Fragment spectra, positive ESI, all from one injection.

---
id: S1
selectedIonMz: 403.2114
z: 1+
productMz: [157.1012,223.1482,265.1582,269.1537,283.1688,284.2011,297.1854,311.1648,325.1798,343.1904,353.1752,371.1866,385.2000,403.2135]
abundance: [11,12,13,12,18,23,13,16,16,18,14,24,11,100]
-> Ion formula C23H31O6+; adduct and structure open. Retention 10.0 min.
Assigned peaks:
403.2135 C23H31O6+ (precursor)
385.2000 C23H29O5+ (H2O lost)
371.1866 C22H27O5+ (CH4O lost)
353.1752 C22H25O4+ (CH6O2 lost)
343.1904 C21H27O4+ (C2H4O2 lost)
325.1798 C21H25O3+ (C2H6O3 lost)
311.1648 C20H23O3+ (C3H8O3 lost)
297.1854 C20H25O2+
283.1688 C19H23O2+
269.1537 C18H21O2+
265.1582 C19H21O+
223.1482 C17H19+
157.1012 C12H13+

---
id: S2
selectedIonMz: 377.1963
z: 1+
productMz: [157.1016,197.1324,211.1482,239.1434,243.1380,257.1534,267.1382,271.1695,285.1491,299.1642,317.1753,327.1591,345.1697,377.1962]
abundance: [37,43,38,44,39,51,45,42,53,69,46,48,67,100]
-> Ion C21H29O6+, likely [M+H]+ of C21H28O6; structure open. Retention 9.8 min.
Assigned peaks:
377.1962 C21H29O6+ (precursor)
345.1697 C20H25O5+ (CH4O lost)
327.1591 C20H23O4+ (CH6O2 lost)
317.1753 C19H25O4+ (C2H4O2 lost)
299.1642 C19H23O3+ (C2H6O3 lost)
285.1491 C18H21O3+ (C3H8O3 lost)
271.1695 C18H23O2+
267.1382 C18H19O2+
257.1534 C17H21O2+
243.1380 C16H19O2+
239.1434 C17H19O+
211.1482 C16H19+
197.1324 C15H17+
157.1016 C12H13+

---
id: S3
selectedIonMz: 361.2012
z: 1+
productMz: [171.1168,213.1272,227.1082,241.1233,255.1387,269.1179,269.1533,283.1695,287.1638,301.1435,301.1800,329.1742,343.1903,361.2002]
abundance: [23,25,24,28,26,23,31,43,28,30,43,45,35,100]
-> Ion formula C21H29O5+; adduct and structure open. Retention 9.8 min.
Assigned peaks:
361.2002 C21H29O5+ (precursor)
343.1903 C21H27O4+ (H2O lost)
329.1742 C20H25O4+ (CH4O lost)
301.1800 C19H25O3+ (C2H4O2 lost)
301.1435 C18H21O4+ (C3H8O lost)
287.1638 C18H23O3+ (C3H6O2 lost)
283.1695 C19H23O2+ (C2H6O3 lost)
269.1533 C18H21O2+ (C3H8O3 lost)
255.1387 C17H19O2+
241.1233 C16H17O2+
213.1272 C15H17O+
171.1168 C13H15+

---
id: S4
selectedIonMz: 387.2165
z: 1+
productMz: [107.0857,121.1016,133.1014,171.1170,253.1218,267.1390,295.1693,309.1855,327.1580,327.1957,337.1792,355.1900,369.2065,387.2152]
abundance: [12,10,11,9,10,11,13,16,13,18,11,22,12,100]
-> Ion formula C23H31O5+; adduct and structure open. Retention 10.2 min.
Assigned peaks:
387.2152 C23H31O5+ (precursor)
369.2065 C23H29O4+ (H2O lost)
355.1900 C22H27O4+ (CH4O lost)
337.1792 C22H25O3+ (CH6O2 lost)
327.1957 C21H27O3+ (C2H4O2 lost)
309.1855 C21H25O2+ (C2H6O3 lost)
295.1693 C20H23O2+ (C3H8O3 lost)
253.1218 C17H17O2+
171.1170 C13H15+
133.1014 C10H13+
121.1016 C9H13+
107.0857 C8H11+

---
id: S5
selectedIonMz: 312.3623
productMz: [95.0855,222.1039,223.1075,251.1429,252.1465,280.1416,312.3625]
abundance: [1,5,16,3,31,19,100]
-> No annotation. Retention 10.6 min.

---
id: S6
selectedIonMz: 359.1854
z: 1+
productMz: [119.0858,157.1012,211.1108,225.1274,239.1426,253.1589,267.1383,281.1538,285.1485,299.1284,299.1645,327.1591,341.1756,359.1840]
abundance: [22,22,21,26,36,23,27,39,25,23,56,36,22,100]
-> Ion formula C21H27O5+; adduct and structure open. Retention 9.8 min.
Assigned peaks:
359.1840 C21H27O5+ (precursor)
341.1756 C21H25O4+ (H2O lost)
327.1591 C20H23O4+ (CH4O lost)
299.1645 C19H23O3+ (C2H4O2 lost)
299.1284 C18H19O4+ (C3H8O lost)
285.1485 C18H21O3+ (C3H6O2 lost)
281.1538 C19H21O2+ (C2H6O3 lost)
267.1383 C18H19O2+ (C3H8O3 lost)
253.1589 C18H21O+
239.1426 C17H19O+
225.1274 C16H17O+
211.1108 C15H15O+
157.1012 C12H13+
119.0858 C9H11+

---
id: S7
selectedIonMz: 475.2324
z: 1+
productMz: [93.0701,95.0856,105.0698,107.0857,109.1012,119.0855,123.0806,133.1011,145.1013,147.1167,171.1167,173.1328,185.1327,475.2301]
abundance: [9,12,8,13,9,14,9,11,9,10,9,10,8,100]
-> Ion formula C26H35O8+; adduct and structure open. Retention 10.0 min.
Chance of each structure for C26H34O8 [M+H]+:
Terretonin D, C=C1CC2C3(C)CCC(=O)C(C)(C)C3C(=O)C(O)C2(C)C2C(=O)OC(C)(C(=O)OC)C(=O)C12C 30%
Terreustoxin E, C=C1CC2C3(C)CCC(=O)C(C)(C)C3C(=O)C(O)C2(C)C2(C(=O)OC)C(=O)C(C)OC(=O)C12C 17%
C=C1CC2C3(C)CCC(=O)C(C)(C)C3C(=O)C(O)C2(C)C2(C(=O)OC)C(=O)C(C)(O)C(=O)C12C 7%
COC(=O)C12C(=O)C(C)(O)C(=O)C1(C)C(C)=CC1C34CCC(OC3=O)C(C)(CO)C4CCC12C 3%
other 43%
Assigned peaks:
475.2301 C26H35O8+ (precursor)
185.1327 C14H17+
173.1328 C13H17+
171.1167 C13H15+
147.1167 C11H15+
145.1013 C11H13+
133.1011 C10H13+
123.0806 C8H11O+
119.0855 C9H11+
109.1012 C8H13+
107.0857 C8H11+
105.0698 C8H9+
95.0856 C7H11+
93.0701 C7H9+

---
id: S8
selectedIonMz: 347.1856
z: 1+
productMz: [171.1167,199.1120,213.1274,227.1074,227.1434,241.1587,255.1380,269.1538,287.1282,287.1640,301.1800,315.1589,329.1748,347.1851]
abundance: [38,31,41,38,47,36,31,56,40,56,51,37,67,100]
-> Ion formula C20H27O5+; adduct and structure open. Retention 9.5 min.
Assigned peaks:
347.1851 C20H27O5+ (precursor)
329.1748 C20H25O4+ (H2O lost)
315.1589 C19H23O4+ (CH4O lost)
301.1800 C19H25O3+ (CH2O2 lost)
287.1640 C18H23O3+ (C2H4O2 lost)
287.1282 C17H19O4+ (C3H8O lost)
269.1538 C18H21O2+ (C2H6O3 lost)
255.1380 C17H19O2+ (C3H8O3 lost)
241.1587 C17H21O+
227.1434 C16H19O+
227.1074 C15H15O2+
213.1274 C15H17O+
199.1120 C14H15O+
171.1167 C13H15+

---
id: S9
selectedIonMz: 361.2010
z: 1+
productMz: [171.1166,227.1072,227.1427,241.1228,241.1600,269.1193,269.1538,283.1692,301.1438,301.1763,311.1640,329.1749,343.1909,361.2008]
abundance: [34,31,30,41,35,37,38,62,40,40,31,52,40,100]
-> Ion formula C21H29O5+; adduct and structure open. Retention 9.6 min.
Assigned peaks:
361.2008 C21H29O5+ (precursor)
343.1909 C21H27O4+ (H2O lost)
329.1749 C20H25O4+ (CH4O lost)
311.1640 C20H23O3+ (CH6O2 lost)
301.1438 C18H21O4+ (C3H8O lost)
283.1692 C19H23O2+ (C2H6O3 lost)
269.1538 C18H21O2+ (C3H8O3 lost)
241.1228 C16H17O2+
227.1427 C16H19O+
227.1072 C15H15O2+
171.1166 C13H15+

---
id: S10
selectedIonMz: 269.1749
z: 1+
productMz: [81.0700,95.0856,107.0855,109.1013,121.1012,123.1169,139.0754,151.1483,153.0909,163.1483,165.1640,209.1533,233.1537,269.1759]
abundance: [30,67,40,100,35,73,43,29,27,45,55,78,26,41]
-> Ion formula C15H25O4+; adduct and structure open. Retention 9.5 min.
Assigned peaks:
269.1759 C15H25O4+ (precursor)
233.1537 C15H21O2+ (2 H2O lost)
209.1533 C13H21O2+ (C2H4O2 lost)
165.1640 C12H21+
163.1483 C12H19+
153.0909 C9H13O2+
151.1483 C11H19+
139.0754 C8H11O2+
123.1169 C9H15+
121.1012 C9H13+
109.1013 C8H13+
107.0855 C8H11+
95.0856 C7H11+
81.0700 C6H9+

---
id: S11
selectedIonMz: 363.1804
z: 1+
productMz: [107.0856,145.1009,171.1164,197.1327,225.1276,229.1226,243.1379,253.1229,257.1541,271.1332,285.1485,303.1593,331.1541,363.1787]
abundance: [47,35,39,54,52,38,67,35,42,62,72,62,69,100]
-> Ion C20H27O6+, likely [M+H]+ of C20H26O6; structure open. Retention 9.6 min.
Assigned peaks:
363.1787 C20H27O6+ (precursor)
331.1541 C19H23O5+ (CH4O lost)
303.1593 C18H23O4+ (C2H4O2 lost)
285.1485 C18H21O3+ (C2H6O3 lost)
271.1332 C17H19O3+ (C3H8O3 lost)
257.1541 C17H21O2+
253.1229 C17H17O2+
243.1379 C16H19O2+
229.1226 C15H17O2+
225.1276 C16H17O+
197.1327 C15H17+
171.1164 C13H15+
145.1009 C11H13+
107.0856 C8H11+

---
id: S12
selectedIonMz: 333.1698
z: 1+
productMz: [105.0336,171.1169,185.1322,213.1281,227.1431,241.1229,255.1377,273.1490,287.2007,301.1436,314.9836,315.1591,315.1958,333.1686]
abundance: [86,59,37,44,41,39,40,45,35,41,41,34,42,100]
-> Ion formula C19H25O5+; adduct and structure open. Retention 9.5 min.
Assigned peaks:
333.1686 C19H25O5+ (precursor)
315.1591 C19H23O4+ (H2O lost)
301.1436 C18H21O4+ (CH4O lost)
273.1490 C17H21O3+ (C2H4O2 lost)
255.1377 C17H19O2+ (C2H6O3 lost)
241.1229 C16H17O2+ (C3H8O3 lost)
227.1431 C16H19O+
213.1281 C15H17O+
185.1322 C14H17+
171.1169 C13H15+
105.0336 C7H5O+

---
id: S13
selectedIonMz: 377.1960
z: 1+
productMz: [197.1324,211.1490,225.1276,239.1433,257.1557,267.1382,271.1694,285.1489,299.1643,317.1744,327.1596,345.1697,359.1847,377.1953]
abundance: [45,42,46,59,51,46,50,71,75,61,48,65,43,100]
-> Ion C21H29O6+, likely [M+H]+ of C21H28O6; structure open. Retention 9.6 min.
Assigned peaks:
377.1953 C21H29O6+ (precursor)
359.1847 C21H27O5+ (H2O lost)
345.1697 C20H25O5+ (CH4O lost)
327.1596 C20H23O4+ (CH6O2 lost)
317.1744 C19H25O4+ (C2H4O2 lost)
299.1643 C19H23O3+ (C2H6O3 lost)
285.1489 C18H21O3+ (C3H8O3 lost)
271.1694 C18H23O2+
267.1382 C18H19O2+
239.1433 C17H19O+
225.1276 C16H17O+
211.1490 C16H19+
197.1324 C15H17+

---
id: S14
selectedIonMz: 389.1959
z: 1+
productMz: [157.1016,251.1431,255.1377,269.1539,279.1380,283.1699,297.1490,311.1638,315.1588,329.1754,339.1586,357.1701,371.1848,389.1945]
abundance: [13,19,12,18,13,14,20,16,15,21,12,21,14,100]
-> Ion formula C22H29O6+; adduct and structure open. Retention 9.7 min.
Assigned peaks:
389.1945 C22H29O6+ (precursor)
371.1848 C22H27O5+ (H2O lost)
357.1701 C21H25O5+ (CH4O lost)
339.1586 C21H23O4+ (CH6O2 lost)
329.1754 C20H25O4+ (C2H4O2 lost)
315.1588 C19H23O4+ (C3H6O2 lost)
311.1638 C20H23O3+ (C2H6O3 lost)
297.1490 C19H21O3+ (C3H8O3 lost)
283.1699 C19H23O2+
279.1380 C19H19O2+
269.1539 C18H21O2+
255.1377 C17H19O2+
251.1431 C18H19O+
157.1016 C12H13+

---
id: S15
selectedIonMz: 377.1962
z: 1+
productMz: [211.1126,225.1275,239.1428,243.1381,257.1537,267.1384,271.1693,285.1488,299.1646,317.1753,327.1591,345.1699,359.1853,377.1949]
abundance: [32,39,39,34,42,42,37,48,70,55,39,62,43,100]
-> Ion formula C21H29O6+; adduct and structure open. Retention 9.5 min.
Assigned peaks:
377.1949 C21H29O6+ (precursor)
359.1853 C21H27O5+ (H2O lost)
345.1699 C20H25O5+ (CH4O lost)
327.1591 C20H23O4+ (CH6O2 lost)
317.1753 C19H25O4+ (C2H4O2 lost)
299.1646 C19H23O3+ (C2H6O3 lost)
285.1488 C18H21O3+ (C3H8O3 lost)
271.1693 C18H23O2+
267.1384 C18H19O2+
257.1537 C17H21O2+
243.1381 C16H19O2+
239.1428 C17H19O+
225.1275 C16H17O+
211.1126 C15H15O+

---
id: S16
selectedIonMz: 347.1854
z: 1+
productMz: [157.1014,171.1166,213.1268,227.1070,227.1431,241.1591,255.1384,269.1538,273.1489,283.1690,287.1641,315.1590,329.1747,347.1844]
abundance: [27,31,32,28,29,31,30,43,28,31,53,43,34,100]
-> Ion formula C20H27O5+; adduct and structure open. Retention 9.8 min.
Assigned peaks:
347.1844 C20H27O5+ (precursor)
329.1747 C20H25O4+ (H2O lost)
315.1590 C19H23O4+ (CH4O lost)
287.1641 C18H23O3+ (C2H4O2 lost)
283.1690 C19H23O2+ (CH2O2 + H2O lost)
273.1489 C17H21O3+ (C3H6O2 lost)
269.1538 C18H21O2+ (C2H6O3 lost)
255.1384 C17H19O2+ (C3H8O3 lost)
241.1591 C17H21O+
227.1431 C16H19O+
227.1070 C15H15O2+
213.1268 C15H17O+
171.1166 C13H15+
157.1014 C12H13+

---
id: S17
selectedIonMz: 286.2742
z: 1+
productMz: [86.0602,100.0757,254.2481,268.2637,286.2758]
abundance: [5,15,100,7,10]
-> Ion C17H36NO2+, likely [M+H]+ of C17H35NO2; structure open. Retention 9.5 min.
Assigned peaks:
286.2758 C17H36NO2+ (precursor)
268.2637 C17H34NO+ (H2O lost)
254.2481 C16H32NO+ (CH4O lost)
100.0757 C5H10NO+
86.0602 C4H8NO+

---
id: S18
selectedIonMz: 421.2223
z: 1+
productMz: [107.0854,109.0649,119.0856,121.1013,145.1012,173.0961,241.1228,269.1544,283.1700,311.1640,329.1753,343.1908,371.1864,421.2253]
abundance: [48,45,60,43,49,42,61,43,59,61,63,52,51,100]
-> No annotation. Retention 9.6 min.

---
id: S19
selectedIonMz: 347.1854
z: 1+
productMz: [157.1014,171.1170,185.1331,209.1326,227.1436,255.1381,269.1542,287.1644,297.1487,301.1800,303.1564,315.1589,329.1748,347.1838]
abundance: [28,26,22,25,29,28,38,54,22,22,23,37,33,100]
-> Ion formula C20H27O5+; adduct and structure open. Retention 10.0 min.
Assigned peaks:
347.1838 C20H27O5+ (precursor)
329.1748 C20H25O4+ (H2O lost)
315.1589 C19H23O4+ (CH4O lost)
301.1800 C19H25O3+ (CH2O2 lost)
297.1487 C19H21O3+ (CH6O2 lost)
287.1644 C18H23O3+ (C2H4O2 lost)
269.1542 C18H21O2+ (C2H6O3 lost)
255.1381 C17H19O2+ (C3H8O3 lost)
227.1436 C16H19O+
209.1326 C16H17+
185.1331 C14H17+
171.1170 C13H15+
157.1014 C12H13+

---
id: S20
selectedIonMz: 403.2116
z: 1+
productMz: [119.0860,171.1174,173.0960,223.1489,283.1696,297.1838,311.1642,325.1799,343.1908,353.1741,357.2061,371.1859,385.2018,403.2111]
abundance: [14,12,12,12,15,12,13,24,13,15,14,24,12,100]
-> Ion formula C23H31O6+; adduct and structure open. Retention 9.8 min.
Assigned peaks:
403.2111 C23H31O6+ (precursor)
385.2018 C23H29O5+ (H2O lost)
371.1859 C22H27O5+ (CH4O lost)
357.2061 C22H29O4+ (CH2O2 lost)
353.1741 C22H25O4+ (CH6O2 lost)
343.1908 C21H27O4+ (C2H4O2 lost)
325.1799 C21H25O3+ (C2H6O3 lost)
311.1642 C20H23O3+ (C3H8O3 lost)
283.1696 C19H23O2+
223.1489 C17H19+
173.0960 C12H13O+
171.1174 C13H15+
119.0860 C9H11+

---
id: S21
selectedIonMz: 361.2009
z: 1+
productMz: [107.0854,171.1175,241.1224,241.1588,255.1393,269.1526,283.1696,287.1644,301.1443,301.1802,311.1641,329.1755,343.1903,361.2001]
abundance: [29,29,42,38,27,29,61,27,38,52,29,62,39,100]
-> Ion formula C21H29O5+; adduct and structure open. Retention 9.9 min.
Assigned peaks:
361.2001 C21H29O5+ (precursor)
343.1903 C21H27O4+ (H2O lost)
329.1755 C20H25O4+ (CH4O lost)
311.1641 C20H23O3+ (CH6O2 lost)
301.1802 C19H25O3+ (C2H4O2 lost)
301.1443 C18H21O4+ (C3H8O lost)
287.1644 C18H23O3+ (C3H6O2 lost)
283.1696 C19H23O2+ (C2H6O3 lost)
241.1588 C17H21O+
241.1224 C16H17O2+
171.1175 C13H15+
107.0854 C8H11+

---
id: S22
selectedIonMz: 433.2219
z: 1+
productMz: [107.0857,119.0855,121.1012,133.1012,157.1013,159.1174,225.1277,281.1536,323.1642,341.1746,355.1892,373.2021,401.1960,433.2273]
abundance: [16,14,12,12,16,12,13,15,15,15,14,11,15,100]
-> No confident match or formula. Retention 10.0 min.

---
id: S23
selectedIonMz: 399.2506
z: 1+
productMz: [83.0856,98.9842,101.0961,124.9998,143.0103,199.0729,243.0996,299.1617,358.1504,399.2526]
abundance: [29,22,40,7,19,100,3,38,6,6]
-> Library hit: Tri(butoxyethyl)phosphate; C18H39O7P; [M+H]+; CCCCOCCOP(=O)(OCCOCCCC)OCCOCCCC. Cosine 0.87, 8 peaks. Retention 10.4 min.
Assigned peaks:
399.2526 C18H40O7P+ (precursor)
299.1617 C12H28O6P+ (piece *OP(=O)(OCCOCCCC)OCCOCCCC)
243.0996 C8H20O6P+
199.0729 C6H16O5P+
143.0103 C2H8O5P+
124.9998 C2H6O4P+
101.0961 C6H13O+ (piece *CCOCCCC)
98.9842 H4O4P+
83.0856 C6H11+

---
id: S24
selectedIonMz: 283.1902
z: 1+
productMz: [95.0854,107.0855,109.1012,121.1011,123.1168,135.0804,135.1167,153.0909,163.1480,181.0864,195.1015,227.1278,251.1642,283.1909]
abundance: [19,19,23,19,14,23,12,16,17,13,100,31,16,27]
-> Ion C16H27O4+, likely [M+H]+ of C16H26O4; structure open. Retention 10.1 min.
Assigned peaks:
283.1909 C16H27O4+ (precursor)
251.1642 C15H23O3+ (CH4O lost)
227.1278 C12H19O4+ (C4H8 lost)
195.1015 C11H15O3+ (C5H12O lost)
181.0864 C10H13O3+
163.1480 C12H19+
153.0909 C9H13O2+
135.1167 C10H15+
135.0804 C9H11O+
123.1168 C9H15+
121.1011 C9H13+
109.1012 C8H13+
107.0855 C8H11+
95.0854 C7H11+

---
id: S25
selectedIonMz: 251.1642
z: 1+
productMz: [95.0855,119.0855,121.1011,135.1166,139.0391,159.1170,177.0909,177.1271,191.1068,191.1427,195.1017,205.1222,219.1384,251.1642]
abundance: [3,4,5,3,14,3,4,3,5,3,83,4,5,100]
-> Ion formula C15H23O3+; adduct and structure open. Retention 9.8 min.
Assigned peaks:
251.1642 C15H23O3+ (precursor)
219.1384 C14H19O2+ (CH4O lost)
205.1222 C13H17O2+ (C2H6O lost)
195.1017 C11H15O3+ (C4H8 lost)
191.1427 C13H19O+ (C2H4O2 lost)
191.1068 C12H15O2+ (C3H8O lost)
177.0909 C11H13O2+ (C4H10O lost)
159.1170 C12H15+ (C3H8O3 lost)
139.0391 C7H7O3+
121.1011 C9H13+
119.0855 C9H11+
95.0855 C7H11+

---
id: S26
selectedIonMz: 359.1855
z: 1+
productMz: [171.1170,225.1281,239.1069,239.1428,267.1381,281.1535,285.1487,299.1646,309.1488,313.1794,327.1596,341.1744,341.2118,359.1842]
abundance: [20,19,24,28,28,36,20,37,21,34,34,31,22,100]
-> Ion formula C21H27O5+; adduct and structure open. Retention 9.6 min.
Assigned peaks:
359.1842 C21H27O5+ (precursor)
341.1744 C21H25O4+ (H2O lost)
327.1596 C20H23O4+ (CH4O lost)
313.1794 C20H25O3+ (CH2O2 lost)
309.1488 C20H21O3+ (CH6O2 lost)
299.1646 C19H23O3+ (C2H4O2 lost)
285.1487 C18H21O3+ (C3H6O2 lost)
281.1535 C19H21O2+ (C2H6O3 lost)
267.1381 C18H19O2+ (C3H8O3 lost)
239.1428 C17H19O+
239.1069 C16H15O2+
225.1281 C16H17O+
171.1170 C13H15+

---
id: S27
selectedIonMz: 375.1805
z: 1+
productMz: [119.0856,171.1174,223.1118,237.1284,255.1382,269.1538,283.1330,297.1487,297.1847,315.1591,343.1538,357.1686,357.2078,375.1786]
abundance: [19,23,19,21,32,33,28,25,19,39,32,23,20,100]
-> Ion formula C21H27O6+; adduct and structure open. Retention 9.6 min.
Assigned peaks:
375.1786 C21H27O6+ (precursor)
357.1686 C21H25O5+ (H2O lost)
343.1538 C20H23O5+ (CH4O lost)
315.1591 C19H23O4+ (C2H4O2 lost)
297.1847 C20H25O2+ (CH2O4 lost)
297.1487 C19H21O3+ (C2H6O3 lost)
283.1330 C18H19O3+ (C3H8O3 lost)
269.1538 C18H21O2+
255.1382 C17H19O2+
223.1118 C16H15O+
171.1174 C13H15+
119.0856 C9H11+

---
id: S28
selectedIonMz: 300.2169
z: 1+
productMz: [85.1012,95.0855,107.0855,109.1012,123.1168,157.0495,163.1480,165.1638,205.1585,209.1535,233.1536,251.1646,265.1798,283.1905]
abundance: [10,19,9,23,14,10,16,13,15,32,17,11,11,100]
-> Ion formula C16H30NO4+; adduct and structure open. Retention 10.2 min.
Assigned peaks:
283.1905 C16H27O4+ (NH3 lost)
265.1798 C16H25O3+ (H2O + NH3 lost)
251.1646 C15H23O3+ (CH7NO lost)
233.1536 C15H21O2+ (CH9NO2 lost)
209.1535 C13H21O2+ (C3H9NO2 lost)
205.1585 C14H21O+ (C2H9NO3 lost)
165.1638 C12H21+
163.1480 C12H19+
157.0495 C7H9O4+
123.1168 C9H15+
109.1012 C8H13+
107.0855 C8H11+
95.0855 C7H11+
85.1012 C6H13+

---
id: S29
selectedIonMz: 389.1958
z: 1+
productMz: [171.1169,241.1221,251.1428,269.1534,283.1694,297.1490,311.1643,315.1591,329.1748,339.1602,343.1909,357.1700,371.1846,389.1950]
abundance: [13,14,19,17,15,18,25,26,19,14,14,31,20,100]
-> Ion formula C22H29O6+; adduct and structure open. Retention 9.5 min.
Assigned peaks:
389.1950 C22H29O6+ (precursor)
371.1846 C22H27O5+ (H2O lost)
357.1700 C21H25O5+ (CH4O lost)
343.1909 C21H27O4+ (CH2O2 lost)
329.1748 C20H25O4+ (C2H4O2 lost)
315.1591 C19H23O4+ (C3H6O2 lost)
311.1643 C20H23O3+ (C2H6O3 lost)
297.1490 C19H21O3+ (C3H8O3 lost)
283.1694 C19H23O2+
269.1534 C18H21O2+
251.1428 C18H19O+
241.1221 C16H17O2+
171.1169 C13H15+

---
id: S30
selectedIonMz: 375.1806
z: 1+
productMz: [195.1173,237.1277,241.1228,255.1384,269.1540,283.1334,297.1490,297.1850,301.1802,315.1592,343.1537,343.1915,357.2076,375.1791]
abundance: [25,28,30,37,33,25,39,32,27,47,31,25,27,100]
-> Ion formula C21H27O6+; adduct and structure open. Retention 9.8 min.
Assigned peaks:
375.1791 C21H27O6+ (precursor)
343.1537 C20H23O5+ (CH4O lost)
315.1592 C19H23O4+ (C2H4O2 lost)
301.1802 C19H25O3+ (C2H2O3 lost)
297.1850 C20H25O2+ (CH2O4 lost)
297.1490 C19H21O3+ (C2H6O3 lost)
283.1334 C18H19O3+ (C3H8O3 lost)
269.1540 C18H21O2+
255.1384 C17H19O2+
241.1228 C16H17O2+
237.1277 C17H17O+
195.1173 C15H15+

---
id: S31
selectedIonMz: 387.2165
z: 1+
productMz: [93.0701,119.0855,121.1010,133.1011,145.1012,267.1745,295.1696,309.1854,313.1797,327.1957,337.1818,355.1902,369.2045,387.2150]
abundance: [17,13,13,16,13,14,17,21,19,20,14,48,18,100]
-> Ion formula C23H31O5+; adduct and structure open. Retention 10.4 min.
Assigned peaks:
387.2150 C23H31O5+ (precursor)
355.1902 C22H27O4+ (CH4O lost)
327.1957 C21H27O3+ (C2H4O2 lost)
313.1797 C20H25O3+ (C3H6O2 lost)
309.1854 C21H25O2+ (C2H6O3 lost)
295.1696 C20H23O2+ (C3H8O3 lost)
267.1745 C19H23O+
145.1012 C11H13+
133.1011 C10H13+
121.1010 C9H13+
119.0855 C9H11+
93.0701 C7H9+

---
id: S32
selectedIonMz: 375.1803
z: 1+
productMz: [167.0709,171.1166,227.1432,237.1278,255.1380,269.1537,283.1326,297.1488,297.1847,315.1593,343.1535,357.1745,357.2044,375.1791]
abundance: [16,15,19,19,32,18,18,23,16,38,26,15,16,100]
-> Ion formula C21H27O6+; adduct and structure open. Retention 9.7 min.
Assigned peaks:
375.1791 C21H27O6+ (precursor)
343.1535 C20H23O5+ (CH4O lost)
315.1593 C19H23O4+ (C2H4O2 lost)
297.1847 C20H25O2+ (CH2O4 lost)
297.1488 C19H21O3+ (C2H6O3 lost)
283.1326 C18H19O3+ (C3H8O3 lost)
269.1537 C18H21O2+
255.1380 C17H19O2+
237.1278 C17H17O+
227.1432 C16H19O+
171.1166 C13H15+
167.0709 C9H11O3+

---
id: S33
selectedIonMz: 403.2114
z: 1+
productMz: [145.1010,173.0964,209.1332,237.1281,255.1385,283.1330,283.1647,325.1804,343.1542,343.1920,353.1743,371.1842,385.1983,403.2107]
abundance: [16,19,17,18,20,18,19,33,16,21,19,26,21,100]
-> Ion formula C23H31O6+; adduct and structure open. Retention 9.7 min.
Assigned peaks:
403.2107 C23H31O6+ (precursor)
371.1842 C22H27O5+ (CH4O lost)
353.1743 C22H25O4+ (CH6O2 lost)
343.1542 C20H23O5+ (C3H8O lost)
325.1804 C21H25O3+ (C2H6O3 lost)
283.1330 C18H19O3+
255.1385 C17H19O2+
237.1281 C17H17O+
209.1332 C16H17+
173.0964 C12H13O+
145.1010 C11H13+

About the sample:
Source given for the study: environmental samples
Instrument: Q Exactive
Sample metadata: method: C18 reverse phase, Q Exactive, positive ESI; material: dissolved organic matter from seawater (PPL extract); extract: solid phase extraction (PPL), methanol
Project: Lab ETNP 2017 and 2018
Keywords: DOM, marine metabolomes
